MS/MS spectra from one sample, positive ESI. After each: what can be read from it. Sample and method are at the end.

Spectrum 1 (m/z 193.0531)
[193.0524,109] C7H13O4S+ (precursor) | [161.0270,170] C6H9O3S+ | [157.0322,32] | [147.0476,1000] C6H11O2S+ | [143.0164,67] C6H7O2S+ | [129.0370,29] | [99.0441,32] | [97.0286,175] C5H5O2+ | [87.0265,51] C4H7S+ | [84.0572,634] | [83.0494,23] | [81.0338,28]
Result: C7H13O4S+; most likely C7H12O4S as [M+H]+. No structure assigned. Elutes at 1.0 min.

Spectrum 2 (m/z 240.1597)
[240.1597,1000] C13H22NO3+ (precursor) | [222.1477,50] | [222.0763,45] | [195.1247,46] C11H17NO2+• | [194.0812,31] | [173.0811,57] | [159.0656,57] | [155.0342,39] | [141.0548,35] C7H9O3+ | [127.0391,53] C6H7O3+ | [113.0598,31] C6H9O2+ | [111.0442,51] C6H7O2+ | [99.0442,108] C5H7O2+ | [97.0286,37] C5H5O2+ | [89.0599,38] | [87.0443,79] C4H7O2+ | [85.0286,53] C4H5O2+ | [81.0337,38] C5H5O+
Result: Composition C13H22NO3+; not identified further. Elutes at 1.1 min.

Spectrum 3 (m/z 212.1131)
[194.0811,68] | [177.0763,115] C7H13O5+ | [166.0860,57] | [163.0603,378] C6H11O5+ | [159.0655,166] C7H11O4+ | [152.1160,47] | [152.0702,47] | [145.0497,725] C6H9O4+ | [141.0547,62] C7H9O3+ | [134.1045,78] | [127.0391,709] C6H7O3+ | [115.0391,48] C5H7O3+ | [109.0287,49] C6H5O2+ | [99.0442,207] C5H7O2+ | [97.0285,348] C5H5O2+ | [91.0391,406] C3H7O3+ | [87.0443,173] C4H7O2+ | [85.0286,1000] C4H5O2+
Result: C7H18NO6+; most likely C7H14O6 as [M+NH4]+. No structure assigned. Class: Organooxygen compounds. Elutes at 0.8 min.
Candidates for C7H14O6 [M+NH4]+, with the chance of each: Methyl beta-galactoside, COC1OC(CO)C(O)C(O)C1O: 50% | 1-(5-hydroxy-4-methoxy-1,3-dioxan-2-yl)ethane-1,2-diol, COC1OC(C(O)CO)OCC1O: 11% | other: 39%

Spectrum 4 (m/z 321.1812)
[321.1821,1000] C17H25N2O4+ (precursor) | [303.1709,127] C17H23N2O3+ | [303.1344,72] | [303.0971,40] | [289.1182,24] | [277.1550,396] C15H21N2O3+ | [275.1019,23] | [259.1446,21] C15H19N2O2+ | [204.1385,30] C13H18NO+ | [187.1118,61] C13H15O+ | [179.0943,52] C10H13NO2+• | [161.0961,27] C11H13O+ | [159.1171,65] C12H15+ | [157.1013,23] C12H13+ | [145.1013,52] C11H13+ | [118.0499,38] C4H8NO3+ | [105.0700,115] C8H9+ | [102.0549,21] C4H8NO2+
Result: Ion formula probably C17H25N2O4+. Elutes at 1.9 min.

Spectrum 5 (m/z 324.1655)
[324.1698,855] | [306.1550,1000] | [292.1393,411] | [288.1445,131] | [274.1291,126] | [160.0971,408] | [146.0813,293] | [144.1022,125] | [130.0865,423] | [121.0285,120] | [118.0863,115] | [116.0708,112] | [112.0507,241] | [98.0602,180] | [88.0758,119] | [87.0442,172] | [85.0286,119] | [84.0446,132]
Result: No annotation. Elutes at 0.9 min.

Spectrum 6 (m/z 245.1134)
[245.1139,407] C10H17N2O5+ (precursor) | [230.0903,64] | [227.1033,62] C10H15N2O4+ | [227.0821,48] | [203.1029,1000] C8H15N2O4+ | [199.1084,56] C9H15N2O3+ | [186.1003,81] | [186.0763,90] C8H12NO4+ | [185.0922,289] C8H13N2O3+ | [181.0976,248] C9H13N2O2+ | [168.0652,44] C8H10NO3+ | [144.0658,451] C6H10NO3+ | [142.0504,48] C6H8NO3+ | [140.0710,84] C7H10NO2+ | [136.0397,88] C7H6NO2+ | [102.0552,55] C4H8NO2+ | [99.0442,87] C5H7O2+ | [88.0758,87] C4H10NO+
Result: Composition C10H17N2O5+; not identified further. Class: Carboxylic acids and derivatives. Elutes at 1.5 min.

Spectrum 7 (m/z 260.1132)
[260.1123,1000] C11H18NO6+ (precursor) | [242.1009,91] | [224.0919,187] C11H14NO4+ | [214.1075,506] C10H16NO4+ | [212.0923,92] C10H14NO4+ | [210.0760,74] C10H12NO4+ | [200.0915,134] C9H14NO4+ | [186.0758,80] C8H12NO4+ | [182.0813,213] C9H12NO3+ | [180.0656,59] C9H10NO3+ | [164.0706,81] C9H10NO2+ | [160.0969,123] C7H14NO3+ | [154.0865,211] C8H12NO2+ | [152.0707,283] C8H10NO2+ | [136.0762,91] C8H10NO+ | [124.0757,71] C7H10NO+ | [122.0600,80] C7H8NO+ | [100.0756,56] C5H10NO+
Result: C11H18NO6+; most likely C11H17NO6 as [M+H]+. No structure assigned. Class: Carboxylic acids and derivatives. Elutes at 1.2 min.

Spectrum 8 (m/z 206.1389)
[206.1384,698] C9H20NO4+ (precursor) | [174.1127,738] C8H16NO3+ | [156.0657,87] | [142.0864,473] C7H12NO2+ | [126.0551,174] C6H8NO2+ | [116.0707,341] C5H10NO2+ | [114.0914,81] C6H12NO+ | [114.0551,89] | [112.0759,245] C6H10NO+ | [102.0551,112] C4H8NO2+ | [101.0598,94] C5H9O2+ | [100.0758,76] C5H10NO+ | [98.0602,1000] C5H8NO+ | [88.0759,247] C4H10NO+ | [86.0602,87] C4H8NO+ | [84.0810,184] C5H10N+ | [84.0446,160] C4H6NO+ | [75.0444,83] C3H7O2+
Result: Composition C9H20NO4+; not identified further. Elutes at 0.9 min.

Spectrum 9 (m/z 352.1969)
[335.1196,124] | [216.0989,119] | [188.0922,93] C8H14NO4+ | [174.1127,1000] C8H16NO3+ | [170.0815,100] C8H12NO3+ | [160.0972,155] C7H14NO3+ | [156.1023,97] C8H14NO2+ | [132.1021,151] C6H14NO2+ | [128.0709,91] C6H10NO2+ | [118.0863,109] C5H12NO2+ | [112.0757,165] C6H10NO+ | [111.0442,144] C6H7O2+ | [104.1071,296] C5H14NO+ | [100.0758,203] C5H10NO+ | [99.0442,92] C5H7O2+ | [98.0601,157] C5H8NO+ | [88.0758,142] C4H10NO+ | [83.0494,108] C5H7O+
Result: C15H30NO8+; most likely C15H29NO8 as [M+H]+. No structure assigned. Class: Organooxygen compounds. Elutes at 1.0 min.

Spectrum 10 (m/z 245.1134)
[245.1133,1000] C10H17N2O5+ (precursor) | [230.0899,143] C9H14N2O5+• | [227.1026,14] C10H15N2O4+ | [209.0922,45] C10H13N2O3+ | [199.1077,18] C9H15N2O3+ | [197.0922,14] C9H13N2O3+ | [186.1000,209] | [184.0845,11] | [170.0811,7] | [168.0891,6] | [163.0865,7] | [151.0866,11] C8H11N2O+ | [150.0789,11] | [137.0710,19] C7H9N2O+
Result: Composition C10H17N2O5+; not identified further. Class: Carboxylic acids and derivatives. Elutes at 0.9 min.

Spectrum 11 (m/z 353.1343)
[353.1343,1000] C16H21N2O7+ (precursor) | [336.1558,143] | [336.1081,306] C16H18NO7+ | [335.1616,176] | [335.1242,908] C16H19N2O6+ | [318.0983,158] C16H16NO6+ | [317.1128,283] C16H17N2O5+ | [309.1457,178] C15H21N2O5+ | [307.1290,226] C15H19N2O5+ | [293.1137,142] C14H17N2O5+ | [291.1337,125] C15H19N2O4+ | [290.0990,154] | [289.1170,175] | [275.1017,124] | [246.1125,113] C14H16NO3+ | [182.0808,119] C9H12NO3+ | [164.0706,197] C9H10NO2+ | [138.0551,181] C7H8NO2+
Result: Ion formula probably C16H21N2O7+. Elutes at 2.2 min.

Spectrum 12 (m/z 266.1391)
[266.1396,1000] C14H20NO4+ (precursor) | [248.1311,51] | [231.0868,30] | [224.1135,36] | [220.1331,30] C13H18NO2+ | [206.1172,36] C12H16NO2+ | [189.0951,30] | [181.0855,29] C10H13O3+ | [156.0656,52] C7H10NO3+ | [142.0502,45] C6H8NO3+ | [139.0392,44] C7H7O3+ | [133.0650,44] C9H9O+ | [129.0548,50] C6H9O3+ | [128.0707,38] C6H10NO2+ | [127.0392,51] C6H7O3+ | [124.0394,57] C6H6NO2+ | [114.0551,34] C5H8NO2+ | [111.0443,42] C6H7O2+
Result: Composition C14H20NO4+; not identified further. Elutes at 1.0 min.

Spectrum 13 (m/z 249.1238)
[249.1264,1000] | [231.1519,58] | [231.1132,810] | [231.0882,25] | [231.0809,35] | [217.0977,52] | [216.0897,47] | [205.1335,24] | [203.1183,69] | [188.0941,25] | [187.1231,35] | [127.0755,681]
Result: Unassigned. Elutes at 0.7 min.

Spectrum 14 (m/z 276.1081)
[258.1107,24] | [258.0397,25] | [241.1066,35] | [223.0971,22] | [198.1123,25] | [186.0764,101] C8H12NO4+ | [168.0658,140] C8H10NO3+ | [144.0658,188] C6H10NO3+ | [138.0551,1000] C7H8NO2+ | [127.0392,30] | [126.0551,158] C6H8NO2+ | [111.0443,26] | [109.0284,31] | [99.0442,38] | [98.0602,77] C5H8NO+ | [97.0284,24] | [96.0445,51] C5H6NO+ | [84.0445,45] C4H6NO+
Result: Composition C11H18NO7+; not identified further. Class: Organooxygen compounds. Elutes at 1.5 min.

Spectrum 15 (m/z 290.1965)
[272.1864,1000] C14H26NO4+ | [255.0864,193] | [254.1755,546] C14H24NO3+ | [225.1489,514] C13H21O3+ | [207.1382,708] C13H19O2+ | [179.1432,169] C12H19O+ | [161.1326,243] C12H17+ | [144.0658,169] C6H10NO3+ | [138.0551,956] C7H8NO2+ | [137.0963,561] C9H13O+ | [133.1013,215] C10H13+ | [127.0756,236] C7H11O2+ | [127.0389,155] C6H7O3+ | [126.0552,188] C6H8NO2+ | [119.0857,544] C9H11+ | [99.0442,300] C5H7O2+ | [85.0650,678] C5H9O+ | [81.0701,174] C6H9+
Result: Composition C14H28NO5+; not identified further. Elutes at 2.2 min.

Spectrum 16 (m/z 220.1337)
[220.1335,1000] C13H18NO2+ (precursor) | [205.1591,18] | [202.1228,60] C13H16NO+ | [202.1067,25] | [188.0918,20] | [175.0868,17] | [174.1278,23] C12H16N+ | [170.0815,29] | [160.1122,19] C11H14N+ | [142.0866,27] C7H12NO2+ | [128.0707,34] C6H10NO2+ | [126.0551,22] C6H8NO2+ | [111.0441,30] C6H7O2+ | [110.0602,20] C6H8NO+ | [100.0758,20] C5H10NO+ | [99.0442,30] C5H7O2+ | [85.0286,22] C4H5O2+ | [83.0493,30] C5H7O+
Result: Composition C13H18NO2+; not identified further. Elutes at 0.7 min.

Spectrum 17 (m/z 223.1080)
[223.1082,1000] C11H15N2O3+ (precursor) | [205.0975,320] C11H13N2O2+ | [205.0628,49] | [179.1182,30] C10H15N2O+ | [179.0818,53] C9H11N2O2+ | [178.0865,36] C10H12NO2+ | [177.1032,78] C10H13N2O+ | [177.0544,29] C10H9O3+ | [164.0708,23] C9H10NO2+ | [163.1121,30] | [163.0867,39] C9H11N2O+ | [149.0964,41] C10H13O+ | [149.0236,136] C8H5O3+ | [145.1012,28] | [131.0857,22] C10H11+ | [120.0808,70] C8H10N+ | [107.0856,22] C8H11+ | [99.0441,29] C5H7O2+
Result: Composition C11H15N2O3+; not identified further. Elutes at 1.6 min.

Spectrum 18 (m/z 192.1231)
[192.1226,338] C8H18NO4+ (precursor) | [174.1129,167] C8H16NO3+ | [160.0971,1000] C7H14NO3+ | [146.0815,106] C6H12NO3+ | [142.0864,193] C7H12NO2+ | [128.0707,317] C6H10NO2+ | [118.0864,498] C5H12NO2+ | [113.0598,156] C6H9O2+ | [102.0551,208] C4H8NO2+ | [101.0598,174] C5H9O2+ | [100.0758,142] C5H10NO+ | [99.0442,389] C5H7O2+ | [98.0602,465] C5H8NO+ | [97.0651,112] C6H9O+ | [88.0759,127] C4H10NO+ | [86.0602,141] C4H8NO+ | [85.0286,189] C4H5O2+ | [84.0446,846] C4H6NO+
Result: Composition C8H18NO4+; not identified further. Class: Organooxygen compounds. Elutes at 0.9 min.

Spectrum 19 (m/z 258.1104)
[258.1112,200] C8H21NO6P+ (precursor) | [198.1123,21] | [184.0736,59] C5H15NO4P+ | [142.9388,26] | [124.9999,91] C2H6O4P+ | [104.1071,1000] C5H14NO+ | [86.0966,50] C5H12N+
Result: Composition C8H21NO6P+; not identified further. Elutes at 0.8 min.

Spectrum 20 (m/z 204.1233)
[204.1227,427] C9H18NO4+ (precursor) | [186.1126,79] C9H16NO3+ | [172.0972,71] C8H14NO3+ | [169.0861,116] C9H13O3+ | [158.1178,173] C8H16NO2+ | [154.0865,837] C8H12NO2+ | [141.0912,84] C8H13O2+ | [140.0708,55] | [129.0912,238] C7H13O2+ | [127.0755,61] C7H11O2+ | [126.0915,1000] | [115.0755,75] C6H11O2+ | [112.0759,87] | [111.0680,84] | [98.0602,63] | [97.0650,150] C6H9O+ | [88.0759,140] | [83.0494,79] C5H7O+
Result: Composition C9H18NO4+; not identified further. Elutes at 2.3 min.

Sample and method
Source given for the study: Ocean Environmental Samples
Instrument: Q Exactive
Method: Q Exactive
Setting: ocean, CCE P2107 cruise
Project: 220420 CCEP2107JA EnvMetabOrbi
